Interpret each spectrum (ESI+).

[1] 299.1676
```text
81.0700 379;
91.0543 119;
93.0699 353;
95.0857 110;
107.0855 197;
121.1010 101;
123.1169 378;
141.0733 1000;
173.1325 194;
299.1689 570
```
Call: Precursor ion composition C16H27O3S+; no structure assigned. It comes off at 4.3 min.
Peak formulas, by exact mass: 81.0700 C6H9+ | 91.0543 C7H7+ | 93.0699 C7H9+ | 95.0857 C7H11+ | 107.0855 C8H11+ loss of C8H16O3S | 121.1010 C9H13+ loss of C7H14O3S | 123.1169 C9H15+ loss of C7H12O3S | 141.0733 C8H13S+ loss of C8H14O3 | 173.1325 C13H17+ loss of C3H10O3S | 299.1689 C16H27O3S+ (precursor)

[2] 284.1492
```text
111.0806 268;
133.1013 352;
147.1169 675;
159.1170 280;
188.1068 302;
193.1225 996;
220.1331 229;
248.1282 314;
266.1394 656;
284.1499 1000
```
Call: Ion formula C14H22NO5+; adduct and structure open. It comes off at 4.4 min.
Peak formulas, by exact mass: 111.0806 C7H11O+ loss of C7H11NO4 | 133.1013 C10H13+ loss of C4H9NO5 | 147.1169 C11H15+ loss of C3H7NO5 | 159.1170 C12H15+ loss of C2H7NO5 | 188.1068 C12H14NO+ loss of C2H8O4 | 193.1225 C12H17O2+ loss of C2H5NO3 | 220.1331 C13H18NO2+ loss of CH2O2 + H2O | 248.1282 C14H18NO3+ loss of 2 H2O | 266.1394 C14H20NO4+ loss of H2O | 284.1499 C14H22NO5+ (precursor)

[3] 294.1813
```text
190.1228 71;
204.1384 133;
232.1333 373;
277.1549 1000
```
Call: Ion formula C15H24N3O3+; adduct and structure open. It comes off at 4.4 min.
Peak formulas, by exact mass: 190.1228 C12H16NO+ loss of C3H8N2O2 | 204.1384 C13H18NO+ loss of C2H6N2O2 | 232.1333 C14H18NO2+ loss of CH6N2O | 277.1549 C15H21N2O3+ loss of NH3

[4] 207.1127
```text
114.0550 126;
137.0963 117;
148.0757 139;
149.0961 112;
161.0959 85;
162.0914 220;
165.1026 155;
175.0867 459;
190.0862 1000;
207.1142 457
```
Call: Ion formula C11H15N2O2+; adduct and structure open. It comes off at 4.4 min.
Peak formulas, by exact mass: 114.0550 C5H8NO2+ loss of C6H7N | 137.0963 C9H13O+ loss of C2H2N2O | 148.0757 C9H10NO+ loss of C2H5NO | 149.0961 C10H13O+ loss of CH2N2O | 162.0914 C10H12NO+ loss of CH3NO | 165.1026 C9H13N2O+ loss of C2H2O | 175.0867 C10H11N2O+ loss of CH4O | 190.0862 C11H12NO2+ loss of NH3 | 207.1142 C11H15N2O2+ (precursor)

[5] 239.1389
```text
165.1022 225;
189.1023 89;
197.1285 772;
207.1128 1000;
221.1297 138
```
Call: Ion C12H19N2O3+, likely [M+H]+ of C12H18N2O3; structure open. It comes off at 4.4 min.
Peak formulas, by exact mass: 165.1022 C9H13N2O+ loss of C3H6O2 | 189.1023 C11H13N2O+ loss of CH6O2 | 197.1285 C10H17N2O2+ loss of C2H2O | 207.1128 C11H15N2O2+ loss of CH4O

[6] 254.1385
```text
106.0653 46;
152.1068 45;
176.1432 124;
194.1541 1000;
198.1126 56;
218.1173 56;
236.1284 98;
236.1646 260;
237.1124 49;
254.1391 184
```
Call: Ion formula C13H20NO4+; adduct and structure open. It comes off at 4.5 min.
Peak formulas, by exact mass: 106.0653 C7H8N+ loss of C6H12O4 | 152.1068 C9H14NO+ loss of C4H6O3 | 176.1432 C12H18N+ loss of CH2O4 | 198.1126 C10H16NO3+ loss of C3H4O | 218.1173 C13H16NO2+ loss of 2 H2O | 236.1284 C13H18NO3+ loss of H2O | 237.1124 C13H17O4+ loss of NH3 | 254.1391 C13H20NO4+ (precursor)

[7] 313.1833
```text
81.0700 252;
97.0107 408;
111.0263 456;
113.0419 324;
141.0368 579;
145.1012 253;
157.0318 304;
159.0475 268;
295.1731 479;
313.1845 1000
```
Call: Best ion formula, uncertain: C17H29O3S+. It comes off at 4.5 min.
Peak formulas, by exact mass: 81.0700 C6H9+ | 97.0107 C5H5S+ | 111.0263 C6H7S+ | 113.0419 C6H9S+ | 141.0368 C7H9OS+ loss of C10H20O2 | 145.1012 C11H13+ loss of C6H16O3S | 157.0318 C7H9O2S+ loss of C10H20O | 159.0475 C7H11O2S+ loss of C10H18O | 295.1731 C17H27O2S+ loss of H2O | 313.1845 C17H29O3S+ (precursor)

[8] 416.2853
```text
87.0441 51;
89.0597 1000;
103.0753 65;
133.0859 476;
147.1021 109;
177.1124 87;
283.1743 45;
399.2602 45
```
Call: Ion C18H42NO9+, likely [M+NH4]+ of C18H38O9; structure open. Class: Organooxygen compounds. It comes off at 4.5 min.
Peak formulas, by exact mass: 87.0441 C4H7O2+ | 89.0597 C4H9O2+ | 103.0753 C5H11O2+ | 133.0859 C6H13O3+ | 147.1021 C7H15O3+ | 177.1124 C8H17O4+ | 283.1743 C12H27O7+ loss of C6H15NO2 | 399.2602 C18H39O9+ loss of NH3
Ranked candidates for C18H38O9 [M+NH4]+: CC(O)COC(C)COCCOCCOCCOCCOCCOCCO (in silico) 0.13 | COCCOCCOCCOCCOCCOCCOCCOCCCO 0.05 | COCCOCCOCCOCCOCCOCCOCCOCCOC 0.05 | CC(CO)OCC(C)OCCOCCOCCOCCOCCOCCO (in silico) 0.03 | something else 0.74

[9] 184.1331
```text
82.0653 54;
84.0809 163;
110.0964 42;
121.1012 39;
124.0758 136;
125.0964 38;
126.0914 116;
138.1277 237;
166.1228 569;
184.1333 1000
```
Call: Ion C10H18NO2+, likely [M+H]+ of C10H17NO2; structure open. It comes off at 4.5 min.
Peak formulas, by exact mass: 82.0653 C5H8N+ loss of C5H10O2 | 84.0809 C5H10N+ loss of C5H8O2 | 110.0964 C7H12N+ loss of C3H6O2 | 121.1012 C9H13+ loss of CH5NO2 | 124.0758 C7H10NO+ loss of C3H8O | 125.0964 C8H13O+ loss of C2H5NO | 126.0914 C7H12NO+ loss of C3H6O | 138.1277 C9H16N+ loss of CH2O2 | 166.1228 C10H16NO+ loss of H2O | 184.1333 C10H18NO2+ (precursor)

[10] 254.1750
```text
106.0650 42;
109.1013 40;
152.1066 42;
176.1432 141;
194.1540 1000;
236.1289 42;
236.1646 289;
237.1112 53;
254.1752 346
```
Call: Ion C14H24NO3+, likely [M+H]+ of C14H23NO3; structure open. It comes off at 4.5 min.
Peak formulas, by exact mass: 106.0650 C7H8N+ loss of C7H16O3 | 109.1013 C8H13+ loss of C6H11NO3 | 152.1066 C9H14NO+ loss of C5H10O2 | 176.1432 C12H18N+ loss of C2H6O3 | 194.1540 C12H20NO+ loss of C2H4O2 | 236.1646 C14H22NO2+ loss of H2O | 254.1752 C14H24NO3+ (precursor)

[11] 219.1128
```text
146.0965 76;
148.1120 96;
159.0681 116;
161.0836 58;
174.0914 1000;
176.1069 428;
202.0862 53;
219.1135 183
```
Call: Ion C12H15N2O2+, likely [M+H]+ of C12H14N2O2; structure open. Class: Indoles and derivatives. It comes off at 4.5 min.
Peak formulas, by exact mass: 146.0965 C10H12N+ loss of C2H3NO2 | 148.1120 C10H14N+ loss of C2HNO2 | 159.0681 C10H9NO+• | 174.0914 C11H12NO+ loss of CH3NO | 176.1069 C11H14NO+ loss of HNCO | 202.0862 C12H12NO2+ loss of NH3 | 219.1135 C12H15N2O2+ (precursor)

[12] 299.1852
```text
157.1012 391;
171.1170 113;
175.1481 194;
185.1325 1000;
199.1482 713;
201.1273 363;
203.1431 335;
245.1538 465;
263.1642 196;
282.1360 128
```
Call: Ion C16H27O5+, likely [M+H]+ of C16H26O5; structure open. It comes off at 4.5 min.
Peak formulas, by exact mass: 157.1012 C12H13+ loss of C4H14O5 | 171.1170 C13H15+ loss of C3H12O5 | 175.1481 C13H19+ loss of C3H8O5 | 185.1325 C14H17+ loss of C2H10O5 | 199.1482 C15H19+ loss of CH8O5 | 201.1273 C14H17O+ loss of C2H10O4 | 203.1431 C14H19O+ loss of C2H8O4 | 245.1538 C16H21O2+ loss of 3 H2O | 263.1642 C16H23O3+ loss of 2 H2O

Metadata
Source given for the study: environmental samples
Acquired on: Q Exactive
Method: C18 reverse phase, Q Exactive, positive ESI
Extract: solid phase extraction (PPL), methanol
Material: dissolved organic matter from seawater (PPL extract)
Setting: oxycline
Dataset: Lab ETNP 2017 and 2018
